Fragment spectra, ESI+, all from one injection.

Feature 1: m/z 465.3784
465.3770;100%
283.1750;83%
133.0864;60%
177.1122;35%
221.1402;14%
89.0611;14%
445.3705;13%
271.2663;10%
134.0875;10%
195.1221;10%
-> Likely formula C25H52O7 ([M+H]+, ion C25H53O7+). Retention 406 s.
Structure candidates for C25H52O7 [M+H]+, most likely first: CCCCCCCCCCCCCOCCOCCOCCOCCOCCOCCO: 34% | CC(C)CCCCCCCCCCOCCOCCOCCOCCOCCOCCO: 13% | something else: 53%
Assigned peaks: 195.1221: C8H19O5+ | 271.2663: C17H35O2+ | 283.1750: C12H27O7+ | 465.3770: C25H53O7+ precursor

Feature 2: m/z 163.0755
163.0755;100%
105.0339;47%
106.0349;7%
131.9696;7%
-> Composition C10H11O2+; not identified further. Retention 354 s.
Structure candidates, most likely first: Benzoylacetone, CC(=O)CC(=O)c1ccccc1 as [M+H]+: 24% | Allyl benzoate, C=CCOC(=O)c1ccccc1 as [M+H]+: 11% | 3-hydroxypropyl benzoate, O=C(OCCCO)c1ccccc1 as [M+H-H2O]+: 5% | something else: 60%
Assigned peaks: 105.0339: C7H5O+ loss of C3H6O | 163.0755: C10H11O2+ precursor

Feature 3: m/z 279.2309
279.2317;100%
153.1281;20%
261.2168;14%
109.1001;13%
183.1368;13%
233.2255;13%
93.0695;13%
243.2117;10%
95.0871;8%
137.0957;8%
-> Composition C18H31O2+; not identified further. Retention 384 s.
Assigned peaks: 93.0695: C7H9+ | 95.0871: C7H11+ | 109.1001: C8H13+ | 137.0957: C9H13O+ | 153.1281: C10H17O+ | 183.1368: C11H19O2+ loss of C7H12 | 233.2255: C17H29+ loss of CH2O2 | 243.2117: C18H27+ loss of 2 H2O | 279.2317: C18H31O2+ precursor

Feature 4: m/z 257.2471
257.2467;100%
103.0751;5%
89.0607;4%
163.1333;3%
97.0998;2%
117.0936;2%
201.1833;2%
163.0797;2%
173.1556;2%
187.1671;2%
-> Composition C16H33O2+; not identified further. Retention 458 s.
Assigned peaks: 97.0998: C7H13+ | 103.0751: C5H11O2+ | 173.1556: C10H21O2+ loss of C6H12 | 201.1833: C12H25O2+ loss of C4H8 | 257.2467: C16H33O2+ precursor

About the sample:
Source: Homo sapiens
Acquired on: maXis
Method: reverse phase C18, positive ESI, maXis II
Extract: 80% methanol
Treatment: decomposition of donor body outdoors
Material: skin swab
Clinical group: deceased
Dataset: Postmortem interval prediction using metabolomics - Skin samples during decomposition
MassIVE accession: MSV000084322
